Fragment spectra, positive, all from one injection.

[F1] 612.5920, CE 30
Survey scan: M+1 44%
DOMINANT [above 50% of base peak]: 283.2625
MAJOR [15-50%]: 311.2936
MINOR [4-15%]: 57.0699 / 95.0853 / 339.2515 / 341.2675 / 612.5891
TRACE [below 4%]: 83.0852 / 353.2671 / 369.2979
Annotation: Best ion formula, uncertain: C38H78NO4+. tR 21.1 min.
Peaks: 612.5891 C38H78NO4+ precursor | 311.2936 C20H39O2+ | 283.2625 C18H35O2+ | 95.0853 C7H11+ | 57.0699 C4H9+

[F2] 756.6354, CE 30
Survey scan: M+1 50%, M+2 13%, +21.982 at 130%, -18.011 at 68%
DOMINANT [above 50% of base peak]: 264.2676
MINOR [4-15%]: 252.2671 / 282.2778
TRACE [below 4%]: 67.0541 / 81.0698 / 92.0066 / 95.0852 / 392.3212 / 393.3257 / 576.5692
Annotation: HexCer 18:1;O2/20:0, C44H85NO8, [M+H]+; hexosylceramide by its class-specific fragments. tR 21.1 min.
Peaks: 282.2778 C18H36NO+ | 264.2676 C18H34N+ | 252.2671 C17H34N+

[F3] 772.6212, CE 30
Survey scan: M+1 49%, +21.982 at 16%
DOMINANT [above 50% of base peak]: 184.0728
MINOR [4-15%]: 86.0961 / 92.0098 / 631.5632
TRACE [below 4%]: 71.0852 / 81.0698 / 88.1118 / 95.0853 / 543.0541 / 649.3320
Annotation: ether phosphatidylcholine; PC O-36:2; C44H86NO7P; [M+H]+. tR 21.1 min.
Peaks: 631.5632 C41H75O4+ | 184.0728 C5H15NO4P+ | 86.0961 C5H12N+

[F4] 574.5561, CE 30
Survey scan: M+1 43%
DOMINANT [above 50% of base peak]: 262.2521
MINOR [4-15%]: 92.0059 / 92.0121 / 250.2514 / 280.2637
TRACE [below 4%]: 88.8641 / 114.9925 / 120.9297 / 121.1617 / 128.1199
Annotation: Ion C38H72NO2+, likely [M+H-H2O]+ of C38H73NO3; structure open. tR 21.2 min.
Peaks: 280.2637 C18H34NO+ | 262.2521 C18H32N+ | 250.2514 C17H32N+

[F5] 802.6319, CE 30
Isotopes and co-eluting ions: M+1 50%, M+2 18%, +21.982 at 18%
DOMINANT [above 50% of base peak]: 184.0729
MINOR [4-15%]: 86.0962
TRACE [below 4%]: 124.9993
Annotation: [M+H]+ of PC 37:1, C45H88NO8P (rule-based lipid annotation). tR 21.2 min.
Peaks: 184.0729 C5H15NO4P+ | 86.0962 C5H12N+

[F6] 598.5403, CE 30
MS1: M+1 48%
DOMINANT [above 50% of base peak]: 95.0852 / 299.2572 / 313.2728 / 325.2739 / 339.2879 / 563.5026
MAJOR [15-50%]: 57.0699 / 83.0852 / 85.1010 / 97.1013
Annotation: Level 3: DG 33:1 | C36H68O5 | [M+NH4]+. tR 21.2 min.
Peaks: 563.5026 C36H67O4+ (loss of H2O + NH3) | 339.2879 C21H39O3+ | 325.2739 C20H37O3+ | 313.2728 C19H37O3+ | 299.2572 C18H35O3+ | 97.1013 C7H13+ | 95.0852 C7H11+ | 85.1010 C6H13+ | 83.0852 C6H11+ | 57.0699 C4H9+

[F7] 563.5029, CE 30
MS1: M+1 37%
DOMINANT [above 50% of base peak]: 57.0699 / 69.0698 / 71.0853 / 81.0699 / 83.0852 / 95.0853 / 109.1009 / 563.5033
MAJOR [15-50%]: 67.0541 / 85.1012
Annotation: The ion is C36H67O4+. Likely class: Glycerolipids. tR 21.2 min.
Peaks: 563.5033 C36H67O4+ precursor | 109.1009 C8H13+ | 95.0853 C7H11+ | 85.1012 C6H13+ | 83.0852 C6H11+ | 81.0699 C6H9+ | 71.0853 C5H11+ | 69.0698 C5H9+ | 67.0541 C5H7+ | 57.0699 C4H9+

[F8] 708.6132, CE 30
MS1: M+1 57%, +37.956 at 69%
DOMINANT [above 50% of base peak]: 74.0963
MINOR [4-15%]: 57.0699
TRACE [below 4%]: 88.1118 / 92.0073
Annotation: Level 4: C43H82NO6+. tR 21.2 min.
Peaks: 57.0699 C4H9+

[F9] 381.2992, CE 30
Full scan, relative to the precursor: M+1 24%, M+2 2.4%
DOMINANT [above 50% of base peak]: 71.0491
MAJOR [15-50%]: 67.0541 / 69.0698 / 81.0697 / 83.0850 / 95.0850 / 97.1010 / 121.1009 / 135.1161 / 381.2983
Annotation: The ion is C23H41O4+. May be an in-source fragment. tR 21.2 min.
Peaks: 381.2983 C23H41O4+ precursor | 135.1161 C10H15+ | 121.1009 C9H13+ | 97.1010 C7H13+ | 95.0850 C7H11+ | 83.0850 C6H11+ | 81.0697 C6H9+ | 71.0491 C4H7O+ | 69.0698 C5H9+ | 67.0541 C5H7+

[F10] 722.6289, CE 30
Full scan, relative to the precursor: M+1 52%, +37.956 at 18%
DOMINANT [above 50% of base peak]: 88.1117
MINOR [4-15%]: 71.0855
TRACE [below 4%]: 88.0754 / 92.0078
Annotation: The ion is best explained as C44H84NO6+. tR 21.2 min.
Peaks: 71.0855 C5H11+

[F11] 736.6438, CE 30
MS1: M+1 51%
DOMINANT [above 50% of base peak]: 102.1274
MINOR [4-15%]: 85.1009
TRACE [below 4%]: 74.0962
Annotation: Best ion formula, uncertain: C45H86NO6+. tR 21.2 min.
Peaks: 85.1009 C6H13+

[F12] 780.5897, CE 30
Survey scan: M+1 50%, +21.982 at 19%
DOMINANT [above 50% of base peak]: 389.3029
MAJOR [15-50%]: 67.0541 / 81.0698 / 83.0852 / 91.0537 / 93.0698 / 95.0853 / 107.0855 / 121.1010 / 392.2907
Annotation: The ion is C45H83NO7P+. tR 21.2 min.
Peaks: 392.2907 C20H43NO4P+ | 389.3029 C25H41O3+ | 121.1010 C9H13+ | 107.0855 C8H11+ | 95.0853 C7H11+ | 93.0698 C7H9+ | 91.0537 C7H7+ | 83.0852 C6H11+ | 81.0698 C6H9+ | 67.0541 C5H7+

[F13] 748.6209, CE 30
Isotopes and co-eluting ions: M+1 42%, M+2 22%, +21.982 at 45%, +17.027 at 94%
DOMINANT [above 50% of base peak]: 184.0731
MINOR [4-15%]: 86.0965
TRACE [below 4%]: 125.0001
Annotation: Lipid: PC O-34:0 (C42H86NO7P, [M+H]+). tR 21.3 min.
Peaks: 184.0731 C5H15NO4P+ | 86.0965 C5H12N+

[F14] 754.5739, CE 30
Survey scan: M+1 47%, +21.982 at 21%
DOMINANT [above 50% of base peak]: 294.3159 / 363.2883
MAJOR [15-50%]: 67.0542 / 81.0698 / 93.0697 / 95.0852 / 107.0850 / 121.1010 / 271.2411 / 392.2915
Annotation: The ion is C43H81NO7P+. tR 21.3 min.
Peaks: 392.2915 C20H43NO4P+ | 363.2883 C23H39O3+ | 271.2411 C20H31+ | 121.1010 C9H13+ | 107.0850 C8H11+ | 95.0852 C7H11+ | 93.0697 C7H9+ | 81.0698 C6H9+ | 67.0542 C5H7+

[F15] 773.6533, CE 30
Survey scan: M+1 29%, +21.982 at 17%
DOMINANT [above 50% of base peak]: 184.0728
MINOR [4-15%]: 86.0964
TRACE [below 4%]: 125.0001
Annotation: Fragments are those of a sphingomyelin. Mass fits SM 39:1;O2, C44H89N2O6P, as [M+H]+. tR 21.3 min.
Peaks: 184.0728 C5H15NO4P+ | 86.0964 C5H12N+

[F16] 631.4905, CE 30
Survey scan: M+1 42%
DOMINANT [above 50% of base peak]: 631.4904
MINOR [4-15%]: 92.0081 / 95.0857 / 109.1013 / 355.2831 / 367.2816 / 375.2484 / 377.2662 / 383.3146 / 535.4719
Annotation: Best ion formula, uncertain: C37H68NaO6+. tR 21.3 min.
Peaks: 631.4904 C37H68NaO6+ precursor | 535.4719 C34H63O4+ (loss of C3H5NaO2) | 383.3146 C23H43O4+ | 377.2662 C21H38NaO4+ | 375.2484 C21H36NaO4+ | 367.2816 C20H40NaO4+ | 355.2831 C21H39O4+ | 109.1013 C8H13+ | 95.0857 C7H11+

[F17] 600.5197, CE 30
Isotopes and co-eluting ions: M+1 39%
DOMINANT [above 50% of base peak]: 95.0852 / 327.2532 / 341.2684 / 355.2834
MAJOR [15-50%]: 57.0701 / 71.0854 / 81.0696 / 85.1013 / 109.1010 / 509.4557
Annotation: Ion C35H70NO6+, likely [M+NH4]+ of C35H66O6; structure open. tR 21.3 min.
Peaks: 509.4557 C32H61O4+ (loss of C3H9NO2) | 355.2834 C21H39O4+ | 341.2684 C20H37O4+ | 327.2532 C19H35O4+ | 109.1010 C8H13+ | 95.0852 C7H11+ | 85.1013 C6H13+ | 81.0696 C6H9+ | 71.0854 C5H11+ | 57.0701 C4H9+

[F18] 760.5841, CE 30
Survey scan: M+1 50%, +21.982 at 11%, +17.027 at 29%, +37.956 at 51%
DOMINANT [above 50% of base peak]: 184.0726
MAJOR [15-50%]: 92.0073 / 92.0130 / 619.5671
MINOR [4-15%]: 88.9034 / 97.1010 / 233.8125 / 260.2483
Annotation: The ion is C42H83NO8P+. tR 21.3 min.
Peaks: 260.2483 C19H32+• | 184.0726 C5H15NO4P+ | 97.1010 C7H13+

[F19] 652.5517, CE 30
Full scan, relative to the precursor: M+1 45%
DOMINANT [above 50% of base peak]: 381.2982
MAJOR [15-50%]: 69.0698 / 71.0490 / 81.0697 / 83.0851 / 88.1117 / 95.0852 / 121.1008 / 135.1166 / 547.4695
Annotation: The ion is C39H74NO6+. tR 21.3 min.
Peaks: 547.4695 C35H63O4+ | 381.2982 C23H41O4+ | 135.1166 C10H15+ | 121.1008 C9H13+ | 95.0852 C7H11+ | 83.0851 C6H11+ | 81.0697 C6H9+ | 71.0490 C4H7O+ | 69.0698 C5H9+

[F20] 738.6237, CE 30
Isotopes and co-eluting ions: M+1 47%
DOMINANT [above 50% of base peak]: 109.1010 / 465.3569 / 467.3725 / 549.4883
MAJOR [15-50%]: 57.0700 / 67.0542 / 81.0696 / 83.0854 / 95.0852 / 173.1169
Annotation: The ion is C44H84NO7+. tR 21.3 min.
Peaks: 467.3725 C28H51O5+ | 465.3569 C28H49O5+ | 173.1169 C9H17O3+ | 109.1010 C8H13+ | 95.0852 C7H11+ | 83.0854 C6H11+ | 81.0696 C6H9+ | 67.0542 C5H7+ | 57.0700 C4H9+

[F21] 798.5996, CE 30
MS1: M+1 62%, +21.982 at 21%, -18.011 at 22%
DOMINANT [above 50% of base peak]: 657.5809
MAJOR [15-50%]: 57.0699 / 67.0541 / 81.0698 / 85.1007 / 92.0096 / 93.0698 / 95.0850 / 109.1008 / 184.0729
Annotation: The ion is C45H85NO8P+. tR 21.3 min.
Peaks: 657.5809 C43H77O4+ | 184.0729 C5H15NO4P+ | 109.1008 C8H13+ | 95.0850 C7H11+ | 93.0698 C7H9+ | 85.1007 C6H13+ | 81.0698 C6H9+ | 67.0541 C5H7+ | 57.0699 C4H9+

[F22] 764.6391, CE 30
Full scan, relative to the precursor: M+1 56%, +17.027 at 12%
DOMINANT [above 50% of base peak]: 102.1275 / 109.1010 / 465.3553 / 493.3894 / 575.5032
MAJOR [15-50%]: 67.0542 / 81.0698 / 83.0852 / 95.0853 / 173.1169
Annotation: The ion is C46H86NO7+. Likely class: Glycerolipids. tR 21.4 min.
Peaks: 575.5032 C37H67O4+ | 465.3553 C28H49O5+ | 173.1169 C9H17O3+ | 109.1010 C8H13+ | 95.0853 C7H11+ | 83.0852 C6H11+ | 81.0698 C6H9+ | 67.0542 C5H7+

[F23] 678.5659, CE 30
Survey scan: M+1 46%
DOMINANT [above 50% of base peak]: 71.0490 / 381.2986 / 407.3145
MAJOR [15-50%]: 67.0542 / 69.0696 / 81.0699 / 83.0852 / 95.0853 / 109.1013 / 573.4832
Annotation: Ion C41H76NO6+, likely [M+NH4]+ of C41H72O6; structure open. tR 21.4 min.
Peaks: 407.3145 C25H43O4+ | 381.2986 C23H41O4+ | 109.1013 C8H13+ | 95.0853 C7H11+ | 83.0852 C6H11+ | 81.0699 C6H9+ | 71.0490 C4H7O+ | 69.0696 C5H9+ | 67.0542 C5H7+

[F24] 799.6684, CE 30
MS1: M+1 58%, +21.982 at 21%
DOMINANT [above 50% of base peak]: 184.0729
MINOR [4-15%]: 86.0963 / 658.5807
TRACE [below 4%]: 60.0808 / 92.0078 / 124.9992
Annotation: sphingomyelin; SM 41:2;O2; C46H91N2O6P; [M+H]+. tR 21.4 min.
Peaks: 184.0729 C5H15NO4P+ | 86.0963 C5H12N+

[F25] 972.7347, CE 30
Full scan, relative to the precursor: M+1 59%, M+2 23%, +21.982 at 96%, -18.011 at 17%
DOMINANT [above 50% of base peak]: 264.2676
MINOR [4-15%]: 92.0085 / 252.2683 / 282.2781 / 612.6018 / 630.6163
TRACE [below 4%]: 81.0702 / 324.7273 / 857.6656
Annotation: Ion C54H102NO13+, likely [M+H]+ of C54H101NO13; structure open. tR 21.4 min.
Peaks: 630.6163 C42H80NO2+ | 282.2781 C18H36NO+ | 264.2676 C18H34N+ | 252.2683 C17H34N+

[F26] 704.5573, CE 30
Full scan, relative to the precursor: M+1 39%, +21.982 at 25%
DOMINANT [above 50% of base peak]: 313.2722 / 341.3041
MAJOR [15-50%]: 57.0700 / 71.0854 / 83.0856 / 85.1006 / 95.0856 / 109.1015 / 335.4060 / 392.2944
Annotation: The ion is C39H79NO7P+. tR 21.4 min.
Peaks: 341.3041 C21H41O3+ | 313.2722 C19H37O3+ | 109.1015 C8H13+ | 95.0856 C7H11+ | 85.1006 C6H13+ | 83.0856 C6H11+ | 71.0854 C5H11+ | 57.0700 C4H9+

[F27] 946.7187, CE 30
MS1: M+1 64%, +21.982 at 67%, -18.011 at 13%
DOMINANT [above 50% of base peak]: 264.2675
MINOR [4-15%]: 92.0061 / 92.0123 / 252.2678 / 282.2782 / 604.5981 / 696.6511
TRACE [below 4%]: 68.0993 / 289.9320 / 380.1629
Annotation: Ion C52H100NO13+, likely [M+H]+ of C52H99NO13; structure open. Likely class: Sphingolipids. tR 21.5 min.
Peaks: 282.2782 C18H36NO+ | 264.2675 C18H34N+ | 252.2678 C17H34N+

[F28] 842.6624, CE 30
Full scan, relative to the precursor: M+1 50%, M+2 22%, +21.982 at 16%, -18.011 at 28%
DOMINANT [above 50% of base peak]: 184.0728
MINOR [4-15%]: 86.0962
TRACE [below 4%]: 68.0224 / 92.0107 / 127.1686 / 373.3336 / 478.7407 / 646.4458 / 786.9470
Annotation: PC 40:2, C48H92NO8P, [M+H]+; phosphatidylcholine by its class-specific fragments. Only the total of carbons and double bonds is known. tR 21.5 min.
Peaks: 184.0728 C5H15NO4P+ | 86.0962 C5H12N+

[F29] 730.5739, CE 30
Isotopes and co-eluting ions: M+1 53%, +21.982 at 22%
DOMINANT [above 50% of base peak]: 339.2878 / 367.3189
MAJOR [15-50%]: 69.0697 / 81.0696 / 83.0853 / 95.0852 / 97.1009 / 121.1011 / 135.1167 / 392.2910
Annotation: The ion is C41H81NO7P+. Likely class: Glycerophospholipids. tR 21.5 min.
Peaks: 392.2910 C20H43NO4P+ | 367.3189 C23H43O3+ | 339.2878 C21H39O3+ | 135.1167 C10H15+ | 121.1011 C9H13+ | 97.1009 C7H13+ | 95.0852 C7H11+ | 83.0853 C6H11+ | 81.0696 C6H9+ | 69.0697 C5H9+

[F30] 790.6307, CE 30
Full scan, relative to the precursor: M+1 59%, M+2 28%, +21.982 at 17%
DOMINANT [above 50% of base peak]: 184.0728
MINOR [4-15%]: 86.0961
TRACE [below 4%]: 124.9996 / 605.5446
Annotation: Fragments are those of a phosphatidylcholine. Mass fits PC 36:0, C44H88NO8P, as [M+H]+. tR 21.5 min.
Peaks: 184.0728 C5H15NO4P+ | 86.0961 C5H12N+

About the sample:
Organism: Mus musculus
MS platform: Thermo Q Exactive Orbitrap
Strain: 3T3-L1
Time: 96 h
Genotype: wild type
Material: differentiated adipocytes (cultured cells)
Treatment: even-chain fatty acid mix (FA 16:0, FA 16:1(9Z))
Dose: 100 uM
Data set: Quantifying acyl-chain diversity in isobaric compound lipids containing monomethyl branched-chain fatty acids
